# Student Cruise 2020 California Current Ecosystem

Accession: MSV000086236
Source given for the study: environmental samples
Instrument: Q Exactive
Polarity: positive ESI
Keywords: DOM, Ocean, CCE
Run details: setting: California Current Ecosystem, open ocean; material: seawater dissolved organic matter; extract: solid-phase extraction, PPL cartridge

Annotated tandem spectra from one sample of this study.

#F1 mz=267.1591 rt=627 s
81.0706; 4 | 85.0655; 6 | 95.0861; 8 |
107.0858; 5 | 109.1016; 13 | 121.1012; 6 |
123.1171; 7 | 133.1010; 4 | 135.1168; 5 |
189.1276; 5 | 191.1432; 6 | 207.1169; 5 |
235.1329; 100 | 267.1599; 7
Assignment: Assigned ions: 235.1329 C14H19O3+, 123.1171 C9H15+, 109.1016 C8H13+, 95.0861 C7H11+. Likely formula C15H22O4 ([M+H]+, ion C15H23O4+). Confidence 0.94.

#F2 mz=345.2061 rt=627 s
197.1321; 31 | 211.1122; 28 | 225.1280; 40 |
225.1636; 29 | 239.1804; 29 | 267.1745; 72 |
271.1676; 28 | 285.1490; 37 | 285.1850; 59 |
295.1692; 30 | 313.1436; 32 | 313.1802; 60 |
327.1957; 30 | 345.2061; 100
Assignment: Peaks explained: 327.1957 C21H27O3+, 313.1802 C20H25O3+, 285.1850 C19H25O2+, 285.1490 C18H21O3+, 267.1745 C19H23O+, 225.1280 C16H17O+. The ion is C21H29O4+. Confidence 1.00.

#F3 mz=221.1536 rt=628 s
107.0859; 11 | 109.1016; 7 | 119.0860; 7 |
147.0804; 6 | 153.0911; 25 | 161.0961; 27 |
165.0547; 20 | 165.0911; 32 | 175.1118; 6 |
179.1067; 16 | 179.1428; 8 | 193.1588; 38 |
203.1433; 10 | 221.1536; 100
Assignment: Fragments: 193.1588 C13H21O+, 165.0911 C10H13O2+, 161.0961 C11H13O+, 153.0911 C9H13O2+. Likely formula C14H20O2 ([M+H]+, ion C14H21O2+). Confidence 0.92.

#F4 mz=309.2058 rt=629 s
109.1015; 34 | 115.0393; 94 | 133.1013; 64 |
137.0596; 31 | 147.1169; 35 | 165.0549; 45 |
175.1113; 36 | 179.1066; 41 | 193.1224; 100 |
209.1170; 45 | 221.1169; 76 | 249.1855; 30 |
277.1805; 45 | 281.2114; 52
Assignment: Assigned ions: 281.2114 C17H29O3+, 193.1224 C12H17O2+, 133.1013 C10H13+, 115.0393 C5H7O3+. The ion is C18H29O4+. Confidence 1.00.

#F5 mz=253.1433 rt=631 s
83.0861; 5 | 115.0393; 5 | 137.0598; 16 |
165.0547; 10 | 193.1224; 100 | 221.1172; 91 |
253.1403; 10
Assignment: Peaks explained: 221.1172 C13H17O3+, 193.1224 C12H17O2+, 165.0547 C9H9O3+, 137.0598 C8H9O2+. Likely formula C14H20O4 ([M+H]+, ion C14H21O4+). Confidence 0.98.
Structure candidates for C14H20O4 [M+H]+, most likely first: 0.09 COC(=O)CCC(=O)C1=C(C)C(=O)CCC1(C)C (in silico) | 0.07 COC(=O)C1(C)CC2C(=O)CC1(C)C(=O)C2(C)C | 0.84 not listed

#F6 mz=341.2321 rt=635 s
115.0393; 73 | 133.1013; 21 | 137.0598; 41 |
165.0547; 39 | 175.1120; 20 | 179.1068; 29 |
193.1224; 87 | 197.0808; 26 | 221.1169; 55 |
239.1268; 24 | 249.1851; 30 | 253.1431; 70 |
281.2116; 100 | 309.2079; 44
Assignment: Fragment formulas: 309.2079 C18H29O4+, 281.2116 C17H29O3+, 193.1224 C12H17O2+, 165.0547 C9H9O3+, 137.0598 C8H9O2+, 115.0393 C5H7O3+. Likely formula C19H32O5 ([M+H]+, ion C19H33O5+). Confidence 0.90.

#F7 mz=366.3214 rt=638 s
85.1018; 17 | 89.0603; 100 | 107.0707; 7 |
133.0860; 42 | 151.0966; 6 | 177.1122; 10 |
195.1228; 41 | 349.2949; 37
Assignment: Peaks explained: 349.2949 C19H41O5+, 195.1228 C8H19O5+. Likely formula C19H40O5 ([M+NH4]+, ion C19H44NO5+). Likely class: Organooxygen compounds. Confidence 0.99.
Structure candidates for C19H40O5 [M+NH4]+, most likely first: 0.49 2-[2-[2-(2-undecoxyethoxy)ethoxy]ethoxy]ethanol, CCCCCCCCCCCOCCOCCOCCOCCO | 0.51 not listed

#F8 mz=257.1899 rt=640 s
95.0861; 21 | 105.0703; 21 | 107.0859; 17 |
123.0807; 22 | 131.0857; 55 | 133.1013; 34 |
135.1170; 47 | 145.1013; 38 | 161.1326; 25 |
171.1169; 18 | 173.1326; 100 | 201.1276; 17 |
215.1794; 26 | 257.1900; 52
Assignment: Assigned ions: 173.1326 C13H17+, 145.1013 C11H13+, 135.1170 C10H15+, 131.0857 C10H11+. The ion is C18H25O+. Confidence 1.00.

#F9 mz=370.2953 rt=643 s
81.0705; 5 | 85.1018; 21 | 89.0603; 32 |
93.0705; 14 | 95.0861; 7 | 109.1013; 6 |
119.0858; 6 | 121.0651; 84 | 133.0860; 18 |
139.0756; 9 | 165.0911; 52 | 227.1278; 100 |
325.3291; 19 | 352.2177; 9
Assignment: Main product ions: 227.1278 C12H19O4+, 121.0651 C8H9O+. Likely formula C21H36O4 ([M+NH4]+, ion C21H40NO4+). Likely class: Phenol ethers. Confidence 0.96.
Structure candidates for C21H36O4 [M+NH4]+, most likely first: 0.29 CCCCCCC(C)(C)c1ccc(OCCOCCOCCO)cc1 | 0.71 not listed

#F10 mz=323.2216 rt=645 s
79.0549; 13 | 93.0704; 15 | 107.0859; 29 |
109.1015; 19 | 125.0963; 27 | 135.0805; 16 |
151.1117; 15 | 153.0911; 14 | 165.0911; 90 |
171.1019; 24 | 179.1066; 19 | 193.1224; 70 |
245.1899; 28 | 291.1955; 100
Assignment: Peaks explained: 291.1955 C18H27O3+, 245.1899 C17H25O+, 193.1224 C12H17O2+, 165.0911 C10H13O2+, 125.0963 C8H13O+, 107.0859 C8H11+. Likely formula C19H30O4 ([M+H]+, ion C19H31O4+). Confidence 0.97.

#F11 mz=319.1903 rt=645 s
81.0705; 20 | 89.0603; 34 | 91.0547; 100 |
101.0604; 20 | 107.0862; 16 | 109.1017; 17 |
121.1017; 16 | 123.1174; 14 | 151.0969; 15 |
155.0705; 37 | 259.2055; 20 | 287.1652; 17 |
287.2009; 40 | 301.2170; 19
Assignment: Main product ions: 155.0705 C8H11O3+, 91.0547 C7H7+. Likely formula C19H26O4 ([M+H]+, ion C19H27O4+). Likely class: Benzene and substituted derivatives. Confidence 0.92.
Structure candidates for C19H26O4 [M+H]+, most likely first: 0.15 2-(1-phenylpentoxycarbonyl)cyclohexane-1-carboxylic acid, CCCCC(OC(=O)C1CCCCC1C(=O)O)c1ccccc1 | 0.04 CCCC(Cc1ccccc1)OC(=O)C1CCCCC1C(=O)O | 0.81 not listed

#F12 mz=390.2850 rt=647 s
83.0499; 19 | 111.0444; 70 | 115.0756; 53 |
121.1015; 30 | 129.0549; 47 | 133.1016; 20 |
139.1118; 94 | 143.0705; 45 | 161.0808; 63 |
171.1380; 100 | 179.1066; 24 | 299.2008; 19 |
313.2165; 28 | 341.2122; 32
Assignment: Fragments: 171.1380 C10H19O2+, 139.1118 C9H15O+. Likely formula C20H36O6 ([M+NH4]+, ion C20H40NO6+). Likely class: Fatty Acyls. Confidence 0.95.

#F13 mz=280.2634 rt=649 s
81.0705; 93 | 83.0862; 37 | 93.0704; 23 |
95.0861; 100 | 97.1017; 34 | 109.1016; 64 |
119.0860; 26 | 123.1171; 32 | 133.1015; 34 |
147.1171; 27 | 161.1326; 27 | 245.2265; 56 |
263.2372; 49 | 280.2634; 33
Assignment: Peaks explained: 109.1016 C8H13+, 95.0861 C7H11+, 81.0705 C6H9+. The ion is C18H34NO+. Likely class: Fatty Acyls. Confidence 0.99.

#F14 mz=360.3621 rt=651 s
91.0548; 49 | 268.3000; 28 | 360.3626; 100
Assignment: Cetalkonium, CCCCCCCCCCCCCCCC[N+](C)(C)Cc1ccccc1 or a close isomer (C25H46N, [M]+). Likely class: Benzene and substituted derivatives. Confidence 0.97.
Structure candidates for C25H46N [M]+, most likely first: 0.97 Cetalkonium, CCCCCCCCCCCCCCCC[N+](C)(C)Cc1ccccc1 | 0.03 not listed

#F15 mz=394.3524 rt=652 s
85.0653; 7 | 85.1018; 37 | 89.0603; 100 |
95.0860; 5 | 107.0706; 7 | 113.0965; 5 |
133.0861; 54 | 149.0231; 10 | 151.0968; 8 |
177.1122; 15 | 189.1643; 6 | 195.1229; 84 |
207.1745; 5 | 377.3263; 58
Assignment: Peaks explained: 377.3263 C21H45O5+, 195.1229 C8H19O5+, 151.0968 C6H15O4+, 107.0706 C4H11O3+, 85.1018 C6H13+, 85.0653 C5H9O+. Likely formula C21H44O5 ([M+NH4]+, ion C21H48NO5+). Likely class: Organooxygen compounds. Confidence 0.91.
Structure candidates for C21H44O5 [M+NH4]+, most likely first: 0.13 2-[2-[2-(2-tridecoxyethoxy)ethoxy]ethoxy]ethanol, CCCCCCCCCCCCCOCCOCCOCCOCCO | 0.06 2-[2-[2-(2-tridecan-7-yloxyethoxy)ethoxy]ethoxy]ethanol, CCCCCCC(CCCCCC)OCCOCCOCCOCCO | 0.04 CCCCCCCCCCCC(C)OCCOCCOCCOCCO (in silico) | 0.77 not listed

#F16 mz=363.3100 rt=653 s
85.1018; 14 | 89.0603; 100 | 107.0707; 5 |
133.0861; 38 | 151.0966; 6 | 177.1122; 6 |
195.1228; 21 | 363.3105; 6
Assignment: Fragment formulas: 195.1228 C8H19O5+, 151.0966 C6H15O4+, 85.1018 C6H13+. The ion is C20H43O5+. Likely class: Organooxygen compounds. Confidence 1.00.

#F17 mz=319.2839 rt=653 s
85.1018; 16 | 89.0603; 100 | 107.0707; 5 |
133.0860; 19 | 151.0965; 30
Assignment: Main product ions: 151.0965 C6H15O4+, 107.0707 C4H11O3+, 85.1018 C6H13+. C18H38O4, seen as [M+H]+. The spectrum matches Triethylene Glycol Monododecyl Ether, CCCCCCCCCCCCOCCOCCOCCO (MSI level 2). Chain isomers are possible.

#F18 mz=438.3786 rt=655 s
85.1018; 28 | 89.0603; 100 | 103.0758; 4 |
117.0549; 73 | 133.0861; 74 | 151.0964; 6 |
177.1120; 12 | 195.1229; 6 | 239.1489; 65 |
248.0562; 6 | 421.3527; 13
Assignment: Main product ions: 239.1489 C10H23O6+, 117.0549 C5H9O3+. Likely formula C23H48O6 ([M+NH4]+, ion C23H52NO6+). Likely class: Organooxygen compounds. Confidence 0.97.
Structure candidates for C23H48O6 [M+NH4]+, most likely first: 0.30 2-[2-[2-[2-(2-tridecoxyethoxy)ethoxy]ethoxy]ethoxy]ethanol, CCCCCCCCCCCCCOCCOCCOCCOCCOCCO | 0.70 not listed

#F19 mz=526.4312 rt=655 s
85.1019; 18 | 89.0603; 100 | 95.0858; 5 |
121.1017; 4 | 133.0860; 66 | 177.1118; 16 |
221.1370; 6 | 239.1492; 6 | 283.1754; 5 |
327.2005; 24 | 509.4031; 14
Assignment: Likely formula C27H56O8 ([M+NH4]+, ion C27H60NO8+). Likely class: Organooxygen compounds. Confidence 0.95.
Structure candidates for C27H56O8 [M+NH4]+, most likely first: 0.19 CCCCCCCCCCCCCOCCOCCOCCOCCOCCOCCOCCO | 0.10 CCCCCCCCCCCC(C)OCCOCCOCCOCCOCCOCCOCCO (in silico) | 0.71 not listed

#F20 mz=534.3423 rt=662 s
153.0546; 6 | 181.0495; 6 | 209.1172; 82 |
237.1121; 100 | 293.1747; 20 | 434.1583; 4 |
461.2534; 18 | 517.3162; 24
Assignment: Fragment formulas: 517.3162 C30H45O7+, 237.1121 C13H17O4+, 209.1172 C12H17O3+. Likely formula C30H44O7 ([M+NH4]+, ion C30H48NO7+). Confidence 0.93.

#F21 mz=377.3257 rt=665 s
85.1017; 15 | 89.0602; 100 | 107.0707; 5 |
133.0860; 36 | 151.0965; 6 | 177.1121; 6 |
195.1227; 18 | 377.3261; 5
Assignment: Peaks explained: 195.1227 C8H19O5+, 151.0965 C6H15O4+, 107.0707 C4H11O3+, 85.1017 C6H13+. Likely formula C21H44O5 ([M+H]+, ion C21H45O5+). Likely class: Organooxygen compounds. Confidence 0.98.
Structure candidates for C21H44O5 [M+H]+, most likely first: 0.43 2-[2-[2-(2-tridecoxyethoxy)ethoxy]ethoxy]ethanol, CCCCCCCCCCCCCOCCOCCOCCOCCO | 0.05 2-[2-[2-[2-(11-methyldodecoxy)ethoxy]ethoxy]ethoxy]ethanol, CC(C)CCCCCCCCCCOCCOCCOCCOCCO | 0.52 not listed

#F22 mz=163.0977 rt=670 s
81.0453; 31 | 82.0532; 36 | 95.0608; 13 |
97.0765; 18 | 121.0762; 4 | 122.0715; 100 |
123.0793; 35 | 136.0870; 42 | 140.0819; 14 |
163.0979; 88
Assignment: Assigned ions: 136.0870 C7H10N3+, 122.0715 C6H8N3+, 121.0762 C7H9N2+, 97.0765 C5H9N2+, 95.0608 C5H7N2+, 81.0453 C4H5N2+. The ion is C8H11N4+. Confidence 1.00.

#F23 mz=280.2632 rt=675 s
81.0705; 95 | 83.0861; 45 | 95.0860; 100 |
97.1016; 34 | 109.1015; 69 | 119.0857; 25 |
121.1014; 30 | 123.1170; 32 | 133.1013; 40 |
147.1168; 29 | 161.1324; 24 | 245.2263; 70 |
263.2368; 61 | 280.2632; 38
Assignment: Peaks explained: 245.2263 C18H29+, 133.1013 C10H13+, 109.1015 C8H13+, 95.0860 C7H11+, 83.0861 C6H11+, 81.0705 C6H9+. The ion is C18H34NO+. Likely class: Fatty Acyls. Confidence 0.99.

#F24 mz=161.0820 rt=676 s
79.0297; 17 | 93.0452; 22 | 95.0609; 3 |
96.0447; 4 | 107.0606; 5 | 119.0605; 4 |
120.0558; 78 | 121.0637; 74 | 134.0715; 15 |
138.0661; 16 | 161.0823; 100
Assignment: Assigned ions: 134.0715 C7H8N3+, 120.0558 C6H6N3+, 93.0452 C5H5N2+, 79.0297 C4H3N2+. The ion is C8H9N4+. Confidence 1.00.

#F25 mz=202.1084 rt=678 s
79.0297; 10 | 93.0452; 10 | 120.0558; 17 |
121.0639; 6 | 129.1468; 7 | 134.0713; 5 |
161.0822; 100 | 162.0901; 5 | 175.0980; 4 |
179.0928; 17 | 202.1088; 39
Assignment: Peaks explained: 161.0822 C8H9N4+, 120.0558 C6H6N3+. The ion is C10H12N5+. Confidence 0.99.

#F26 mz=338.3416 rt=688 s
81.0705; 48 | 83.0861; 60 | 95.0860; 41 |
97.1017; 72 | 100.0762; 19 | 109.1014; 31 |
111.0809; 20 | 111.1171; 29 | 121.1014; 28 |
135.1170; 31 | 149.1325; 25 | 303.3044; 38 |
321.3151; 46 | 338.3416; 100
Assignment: Main product ions: 97.1017 C7H13+, 95.0860 C7H11+, 83.0861 C6H11+, 81.0705 C6H9+. The ion is C22H44NO+. Likely class: Fatty Acyls. Confidence 1.00.

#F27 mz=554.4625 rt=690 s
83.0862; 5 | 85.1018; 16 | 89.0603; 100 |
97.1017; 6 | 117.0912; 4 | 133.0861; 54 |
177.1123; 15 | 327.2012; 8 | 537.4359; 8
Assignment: Main product ions: 97.1017 C7H13+, 85.1018 C6H13+, 83.0862 C6H11+. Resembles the [M+NH4]+ spectrum of Polidocanol (CCCCCCCCCCCCOCCOCCOCCOCCOCCOCCOCCOCCOCCO, m/z 600.4681); the precursor differs by -CH2O2. 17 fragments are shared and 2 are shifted. Formula C29H60O8, [M+NH4]+. The link is tentative.

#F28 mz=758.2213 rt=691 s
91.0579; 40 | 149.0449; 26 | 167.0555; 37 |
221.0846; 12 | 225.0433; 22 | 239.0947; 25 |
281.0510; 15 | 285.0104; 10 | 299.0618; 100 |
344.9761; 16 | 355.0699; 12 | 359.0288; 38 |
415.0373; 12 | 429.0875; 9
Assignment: No annotation.

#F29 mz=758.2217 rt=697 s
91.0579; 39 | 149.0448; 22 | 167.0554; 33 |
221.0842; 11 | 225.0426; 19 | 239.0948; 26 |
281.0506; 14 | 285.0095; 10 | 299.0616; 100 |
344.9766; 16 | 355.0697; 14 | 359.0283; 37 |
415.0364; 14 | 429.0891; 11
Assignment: No annotation.

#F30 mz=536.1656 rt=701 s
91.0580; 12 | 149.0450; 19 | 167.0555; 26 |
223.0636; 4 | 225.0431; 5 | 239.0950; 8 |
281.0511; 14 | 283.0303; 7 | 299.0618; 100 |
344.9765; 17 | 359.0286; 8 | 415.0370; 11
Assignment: No confident match or formula.

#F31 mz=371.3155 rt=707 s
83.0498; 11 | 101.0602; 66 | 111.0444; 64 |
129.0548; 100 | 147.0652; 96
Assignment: Fragments: 147.0652 C6H11O4+, 129.0548 C6H9O3+, 111.0444 C6H7O2+, 101.0602 C5H9O2+. [M+H]+ of Di(2-ethylhexyl) adipate (C22H42O4); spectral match. C(=O)(CCCCC(=O)OCC(CC)CCCC)OCC(CC)CCCC Stereochemistry is not determined. Compound class: Fatty Acyls.

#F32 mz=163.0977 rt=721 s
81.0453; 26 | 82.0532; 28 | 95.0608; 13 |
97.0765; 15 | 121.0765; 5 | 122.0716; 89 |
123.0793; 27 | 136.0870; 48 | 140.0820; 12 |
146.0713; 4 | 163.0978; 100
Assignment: Assigned ions: 136.0870 C7H10N3+, 122.0716 C6H8N3+, 97.0765 C5H9N2+, 81.0453 C4H5N2+. The ion is C8H11N4+. Confidence 1.00.

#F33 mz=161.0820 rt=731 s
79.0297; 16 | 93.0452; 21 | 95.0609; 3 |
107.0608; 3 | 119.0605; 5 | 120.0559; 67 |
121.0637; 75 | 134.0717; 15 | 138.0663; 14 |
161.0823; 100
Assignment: Assigned ions: 120.0559 C6H6N3+, 93.0452 C5H5N2+. The ion is C8H9N4+. Confidence 1.00.
